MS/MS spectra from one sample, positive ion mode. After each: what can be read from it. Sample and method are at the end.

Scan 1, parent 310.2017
265.180  100 [C16H25O3+ loss of CH3NO], 57.071  92 [C4H9+], 115.040  77 [C5H7O3+ loss of C12H21NO], 85.029  77 [C4H5O2+], 97.066  62 [C6H9O+],
69.071  44 [C5H9+], 172.076  44, 221.118  41 [C13H17O3+ loss of C4H11NO], 209.118  31 [C12H17O3+ loss of C5H11NO], 170.097  24,
175.112  23 [C12H15O+ loss of C5H13NO3], 157.089  22 [C11H11N+•], 95.086  17 [C7H11+], 167.994  17, 174.092  17,
149.096  16 [C10H13O+ loss of C7H15NO3], 191.107  16, 266.183  15, 222.121  15, 293.180  15,
109.102  14 [C8H13+], 225.112  14
What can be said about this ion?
Composition C17H28NO4+; not identified further. Confidence 0.99. RT = 29.5 min

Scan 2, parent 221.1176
221.117  100 [precursor], 57.071  98 [C4H9+ loss of C9H8O3], 165.055  98 [C9H9O3+ loss of C4H8], 161.096  92 [C11H13O+ loss of C2H4O2], 179.107  69 [C11H15O2+ loss of C2H2O],
172.076  49, 137.060  30 [C8H9O2+ loss of C5H8O], 193.123  22 [C12H17O2+ loss of CO], 175.112  19 [C12H15O+ loss of CH2O2], 165.091  14 [C10H13O2+ loss of C3H4O],
116.053  12, 95.086  11 [C7H11+ loss of C6H6O3], 109.102  11 [C8H13+ loss of C5H4O3], 185.035  11, 137.096  11 [C9H13O+ loss of C4H4O2],
203.107  11 [C13H15O2+ loss of H2O], 56.966  11, 84.960  11, 119.086  10 [C9H11+ loss of C4H6O3], 69.071  10 [C5H9+ loss of C8H8O3],
166.059  9, 156.081  9
Identity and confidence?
Composition C13H17O3+; not identified further. Confidence 1.00. RT = 29.9 min

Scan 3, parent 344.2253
240.233  100 [C15H30NO+ loss of C3H4O2S], 57.071  82 [C4H9+], 71.086  46 [C5H11+], 91.055  45 [C7H7+], 95.086  43 [C7H11+],
116.053  40 [C5H10NS+], 283.264  36, 69.071  32 [C5H9+], 174.092  31, 119.086  29 [C9H11+],
236.074  29, 109.102  29 [C8H13+], 172.116  29 [C9H18NS+ loss of C9H16O3], 85.102  29 [C6H13+], 81.071  28 [C6H9+],
241.236  26, 83.086  25 [C6H11+], 121.102  22 [C9H13+], 327.199  19 [C18H31O3S+ loss of NH3], 171.104  19,
186.091  18, 60.045  18 [C2H6NO+]
Identity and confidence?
Likely formula C18H33NO3S ([M+H]+, ion C18H34NO3S+). Confidence 0.78. RT = 29.4 min

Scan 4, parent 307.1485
307.148  100 [precursor], 172.076  65 [C11H10NO+ loss of C5H13NOS], 157.089  22 [C11H11N+•], 292.124  21 [C15H20N2O2S+•], 220.991  20,
84.081  19 [C5H10N+], 223.007  11, 171.104  10, 174.092  8, 210.088  7,
170.097  7, 221.994  7, 173.080  6, 167.994  4, 175.039  4,
186.092  4 [C12H12NO+ loss of C4H11NOS], 224.009  4, 57.071  4 [C4H9+], 158.092  4, 159.044  4 [C10H7O2+ loss of C6H16N2S],
109.102  4 [C8H13+ loss of C8H10N2O2S], 234.058  3
What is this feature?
Likely formula C16H22N2O2S ([M+H]+, ion C16H23N2O2S+). Confidence 0.94. RT = 29.5 min

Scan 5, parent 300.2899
240.233  100 [C15H30NO+ loss of C3H8O], 282.280  28 [C18H36NO+ loss of H2O], 119.994  15, 57.071  13 [C4H9+], 69.071  10 [C5H9+],
268.264  9 [C17H34NO+ loss of CH4O], 95.086  8 [C7H11+], 83.086  8 [C6H11+], 81.071  6 [C6H9+], 109.102  6 [C8H13+ loss of C10H25NO2],
253.020  6, 71.086  6 [C5H11+], 72.045  5 [C3H6NO+], 97.102  5 [C7H13+], 88.022  4,
123.117  4 [C9H15+ loss of C9H23NO2]
Annotation?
Composition C18H38NO2+; not identified further. Confidence 0.99. RT = 29.7 min

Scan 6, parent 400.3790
311.295  100 [C20H39O2+ loss of C4H11NO], 296.295  21 [C19H38NO+ loss of C5H12O2], 312.298  16, 297.299  14, 174.092  9,
400.379  7 [precursor], 194.010  7, 57.071  6 [C4H9+], 203.094  5
Identity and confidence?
Composition C24H50NO3+; not identified further. Confidence 1.00. RT = 29.4 min.
Chance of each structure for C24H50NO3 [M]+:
  2-hydroxyethyl-dimethyl-(2-octadecanoyloxyethyl)azanium, CCCCCCCCCCCCCCCCCC(=O)OCC[N+](C)(C)CCO: 0.27
  none of these: 0.73

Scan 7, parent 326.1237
167.994  100, 57.071  26 [C4H9+], 223.076  24, 172.076  21 [C11H10NO+ loss of C4H10O6], 171.105  20,
174.092  18, 91.055  18 [C7H7+], 290.104  18 [C15H16NO5+ loss of 2 H2O], 203.094  17 [C12H13NO2+•], 71.086  14 [C5H11+],
89.087  14, 98.985  14, 81.071  14 [C6H9+], 233.060  13, 123.117  12 [C9H15+],
170.097  11, 195.081  10 [C14H11O+ loss of CH9NO6], 157.089  9, 308.115  7 [C15H18NO6+ loss of H2O], 110.072  7,
224.079  7, 95.086  7 [C7H11+]
What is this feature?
Ion C15H20NO7+; neutral C15H19NO7, RDBE 7; structure open. RT = 29.5 min

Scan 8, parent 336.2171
221.118  100 [C13H17O3+ loss of C6H13NO], 217.056  67, 60.045  63, 170.087  42, 161.096  34 [C11H13O+ loss of C8H17NO3],
203.108  32 [C13H15O2+ loss of C6H15NO2], 57.071  31 [C4H9+], 119.086  24 [C9H11+], 167.994  23, 165.055  21 [C9H9O3+ loss of C10H21NO],
174.092  15, 123.117  13 [C9H15+], 89.060  12, 109.102  12 [C8H13+], 151.112  11 [C10H15O+ loss of C9H15NO3],
141.048  10, 95.086  10 [C7H11+], 175.112  10 [C12H15O+ loss of C7H15NO3], 179.107  10 [C11H15O2+ loss of C8H15NO2], 59.061  10,
69.071  9 [C5H9+], 84.082  9
Identity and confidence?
Composition C19H30NO4+; not identified further. Confidence 0.96. RT = 30.0 min

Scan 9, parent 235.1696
235.170  100 [precursor], 179.107  21 [C11H15O2+ loss of C4H8], 57.071  13 [C4H9+ loss of C11H14O2], 157.077  9, 186.092  5,
95.086  5 [C7H11+ loss of C8H12O2], 217.195  5, 171.092  4, 172.100  4, 109.102  4 [C8H13+ loss of C7H10O2],
81.071  2 [C6H9+ loss of C9H14O2], 69.071  2 [C5H9+ loss of C10H14O2], 171.105  2, 119.086  2 [C9H11+ loss of C6H12O2], 170.097  2,
123.118  2 [C9H15+ loss of C6H8O2], 133.101  2 [C10H13+ loss of C5H10O2], 121.102  2 [C9H13+ loss of C6H10O2], 193.101  2, 91.055  2 [C7H7+ loss of C8H16O2],
161.133  1 [C12H17+ loss of C3H6O2], 147.117  1 [C11H15+ loss of C4H8O2]
Annotation?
Composition C15H23O2+; not identified further. Confidence 1.00. RT = 29.5 min.
Chance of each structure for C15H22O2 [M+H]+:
  Petasol, C=C(C)C1CC2(C)C(=CC1=O)CCC(O)C2C: 0.34
  none of these: 0.66

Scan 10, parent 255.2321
69.071  100 [C5H9+ loss of C11H22O2], 88.022  78, 57.071  72 [C4H9+ loss of C12H22O2], 83.086  70 [C6H11+ loss of C10H20O2], 109.102  60 [C8H13+ loss of C8H18O2],
95.086  56 [C7H11+ loss of C9H20O2], 97.102  55 [C7H13+ loss of C9H18O2], 81.071  45 [C6H9+ loss of C10H22O2], 121.102  44 [C9H13+ loss of C7H18O2], 71.086  43 [C5H11+ loss of C11H20O2],
135.117  40 [C10H15+ loss of C6H16O2], 56.966  40, 123.117  39 [C9H15+ loss of C7H16O2], 149.133  35, 198.081  32,
107.086  31 [C8H11+ loss of C8H20O2], 111.117  28 [C8H15+ loss of C8H16O2], 85.102  25 [C6H13+ loss of C10H18O2], 163.148  23, 137.133  21 [C10H17+ loss of C6H14O2],
207.086  21, 55.055  20 [C4H7+]
Annotation?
Composition C16H31O2+; not identified further. Likely class: Fatty Acyls. Confidence 1.00. RT = 29.4 min

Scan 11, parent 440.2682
71.086  100 [C5H11+], 198.991  100 [C4H7O7S+], 57.071  85 [C4H9+], 180.980  45 [C4H5O6S+], 174.092  26,
99.008  26 [C4H3O3+], 203.095  21 [C12H13NO2+•], 101.024  12 [C4H5O3+], 417.140  12, 89.060  11 [C4H9O2+],
123.081  10 [C8H11O+], 119.086  9 [C9H11+], 171.104  9, 216.048  8, 117.019  8 [C4H5O4+],
95.086  7 [C7H11+], 186.093  7 [C12H12NO+], 69.071  7 [C5H9+], 217.055  6 [C9H13O4S+], 170.097  6,
81.070  6 [C6H9+], 83.086  6 [C6H11+]
What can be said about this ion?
Composition C20H42NO7S+; not identified further. Confidence 0.99. RT = 29.1 min

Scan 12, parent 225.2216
95.086  100 [C7H11+ loss of C8H18O], 168.997  98, 109.102  97 [C8H13+ loss of C7H16O], 197.190  92 [C13H25O+ loss of C2H4], 169.990  90,
57.071  84 [C4H9+ loss of C11H20O], 81.071  68 [C6H9+ loss of C9H20O], 69.071  66 [C5H9+ loss of C10H20O], 167.994  63, 123.117  59 [C9H15+ loss of C6H14O],
83.086  49 [C6H11+ loss of C9H18O], 97.102  48 [C7H13+ loss of C8H16O], 57.034  48 [C3H5O+ loss of C12H24], 105.034  38, 71.086  37 [C5H11+ loss of C10H18O],
147.081  37, 171.014  33, 85.029  27, 71.050  27 [C4H7O+ loss of C11H22], 67.055  26 [C5H7+ loss of C10H22O],
85.102  25 [C6H13+ loss of C9H16O], 137.133  24 [C10H17+ loss of C5H12O]
What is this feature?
Composition C15H29O+; not identified further. Confidence 0.99. RT = 29.5 min

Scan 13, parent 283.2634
57.071  100 [C4H9+], 217.195  99 [C16H25+ loss of C2H10O2], 97.102  97 [C7H13+ loss of C11H22O2], 167.994  96, 168.997  96,
169.990  85, 69.071  82 [C5H9+], 83.086  81 [C6H11+], 95.086  78 [C7H11+ loss of C11H24O2], 109.102  76 [C8H13+ loss of C10H22O2],
265.091  74, 71.086  72 [C5H11+], 121.102  61 [C9H13+ loss of C9H22O2], 123.117  60 [C9H15+ loss of C9H20O2], 85.102  56 [C6H13+ loss of C12H22O2],
283.260  46, 81.071  45 [C6H9+], 135.117  40 [C10H15+ loss of C8H20O2], 111.117  40 [C8H15+ loss of C10H20O2], 55.055  37 [C4H7+],
123.081  34 [C8H11O+ loss of C10H24O], 149.133  33 [C11H17+ loss of C7H18O2]
Annotation?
Composition C18H35O2+; not identified further. Confidence 1.00. RT = 29.5 min

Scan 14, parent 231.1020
153.055  100 [C8H9O3+ loss of C6H6], 125.060  53 [C7H9O2+ loss of C7H6O], 58.066  10, 69.071  6 [C5H9+ loss of C9H6O3], 154.058  6,
57.071  5 [C4H9+ loss of C10H6O3], 141.001  5, 158.027  5, 119.086  4 [C9H11+ loss of C5H4O3]
What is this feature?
Composition C14H15O3+; not identified further. Confidence 0.92. RT = 29.9 min

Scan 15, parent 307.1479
172.076  100 [C11H10NO+ loss of C5H13NOS], 307.148  78 [precursor], 292.125  21 [C15H20N2O2S+•], 157.089  20 [C11H11N+•], 174.092  14,
57.071  14 [C4H9+], 171.105  11, 173.080  10, 84.081  9 [C5H10N+], 88.022  8 [C3H6NS+],
170.097  7, 264.071  6, 220.990  5, 234.059  5 [C12H12NO2S+ loss of C4H11N], 119.086  5 [C9H11+ loss of C7H12N2O2S],
186.092  5 [C12H12NO+ loss of C4H11NOS], 203.076  4
Identity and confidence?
Likely formula C16H22N2O2S ([M+H]+, ion C16H23N2O2S+). Confidence 0.97. RT = 30.0 min

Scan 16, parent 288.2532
109.102  100 [C8H13+ loss of C8H21NO3], 95.086  97 [C7H11+ loss of C9H23NO3], 69.071  96 [C5H9+], 119.994  85, 97.102  81 [C7H13+ loss of C9H21NO3],
83.086  71 [C6H11+], 81.071  67 [C6H9+], 172.076  58, 111.117  57 [C8H15+ loss of C8H19NO3], 123.117  51 [C9H15+ loss of C7H19NO3],
57.071  49 [C4H9+], 271.228  43 [C16H31O3+ loss of NH3], 121.990  43, 217.196  43 [C16H25+ loss of H9NO3], 121.102  42 [C9H13+ loss of C7H21NO3],
203.095  41, 57.034  40 [C3H5O+], 174.092  35, 135.117  33 [C10H15+ loss of C6H19NO3], 161.133  30,
137.133  30 [C10H17+ loss of C6H17NO3], 88.076  29
Identity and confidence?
Composition C16H34NO3+; not identified further. Confidence 0.98. RT = 29.5 min

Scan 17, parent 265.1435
149.024  100 [C8H5O3+ loss of C7H16O], 57.071  36 [C4H9+], 209.118  28 [C12H17O3+ loss of C3H4O], 224.020  20, 251.061  15,
69.071  9 [C5H9+ loss of C10H12O4], 88.022  9, 153.055  7 [C8H9O3+ loss of C7H12O], 172.076  7, 167.994  6,
150.027  5, 157.089  5, 191.107  5 [C12H15O2+ loss of C3H6O2], 250.076  4, 163.112  4 [C11H15O+ loss of C4H6O3]
What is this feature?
Composition C15H21O4+; not identified further. Confidence 0.98. RT = 29.8 min

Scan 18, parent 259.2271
69.071  100 [C5H9+ loss of C10H22O3], 57.071  81 [C4H9+], 71.086  57 [C5H11+ loss of C10H20O3], 95.086  57 [C7H11+ loss of C8H20O3], 109.102  56 [C8H13+ loss of C7H18O3],
85.102  48 [C6H13+ loss of C9H18O3], 83.086  45 [C6H11+ loss of C9H20O3], 75.045  39 [C3H7O2+ loss of C12H24O], 97.102  35 [C7H13+ loss of C8H18O3], 123.117  34 [C9H15+ loss of C6H16O3],
81.071  28 [C6H9+ loss of C9H22O3], 165.164  26 [C12H21+ loss of C3H10O3], 58.066  22, 121.102  21 [C9H13+ loss of C6H18O3], 111.117  15 [C8H15+ loss of C7H16O3],
55.055  14 [C4H7+], 135.117  13 [C10H15+ loss of C5H16O3], 99.081  13 [C6H11O+ loss of C9H20O2], 107.086  12 [C8H11+ loss of C7H20O3], 137.133  12 [C10H17+ loss of C5H14O3],
243.117  11, 119.086  11 [C9H11+ loss of C6H20O3]
Annotation?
Likely formula C15H30O3 ([M+H]+, ion C15H31O3+). Likely class: Fatty Acyls. Confidence 0.94. RT = 29.3 min

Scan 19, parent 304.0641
172.076  100 [C11H10NO+ loss of C4H4O3S], 157.089  32 [C11H11N+•], 84.081  29, 202.069  20 [C12H12NS+ loss of C3H2O4], 173.079  12,
83.074  8, 160.076  6 [C10H10NO+ loss of C5H4O3S], 223.006  5 [C10H7O4S+ loss of C5H7N], 82.066  5 [C5H8N+], 158.060  5 [C10H8NO+ loss of C5H6O3S],
156.081  5 [C11H10N+ loss of C4H4O4S]
What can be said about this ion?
Ion formula probably C15H14NO4S+. Confidence 0.54. RT = 29.2 min

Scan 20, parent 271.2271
85.065  100 [C5H9O+ loss of C11H22O2], 57.071  64 [C4H9+], 69.071  51 [C5H9+], 83.086  50 [C6H11+ loss of C10H20O3], 81.071  42 [C6H9+ loss of C10H22O3],
95.086  41 [C7H11+ loss of C9H20O3], 109.102  37 [C8H13+ loss of C8H18O3], 97.102  36 [C7H13+ loss of C9H18O3], 123.117  28 [C9H15+ loss of C7H16O3], 135.117  23 [C10H15+ loss of C6H16O3],
111.117  22 [C8H15+ loss of C8H16O3], 137.133  17 [C10H17+ loss of C6H14O3], 217.195  17, 133.101  14, 67.055  14 [C5H7+],
151.149  13 [C11H19+ loss of C5H12O3], 161.133  13, 121.101  12 [C9H13+ loss of C7H18O3], 71.050  12 [C4H7O+], 207.210  12,
113.097  11 [C7H13O+ loss of C9H18O2], 147.117  10
Annotation?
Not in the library, but it fragments like FA 16:1 offset by +15.9949 = +O. (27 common, 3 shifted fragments) Formula C16H30O3, [M+H]+. Most simply an extra oxygen (hydroxylated or oxidized form), position undetermined. The scaffold is a hypothesis. RT = 29.9 min

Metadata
Source given for the study: environmental samples
Study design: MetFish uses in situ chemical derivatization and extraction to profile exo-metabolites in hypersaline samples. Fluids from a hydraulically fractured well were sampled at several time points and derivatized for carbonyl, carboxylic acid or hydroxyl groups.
This injection: material: fracking fluid; method: amino acid targeted analysis
Data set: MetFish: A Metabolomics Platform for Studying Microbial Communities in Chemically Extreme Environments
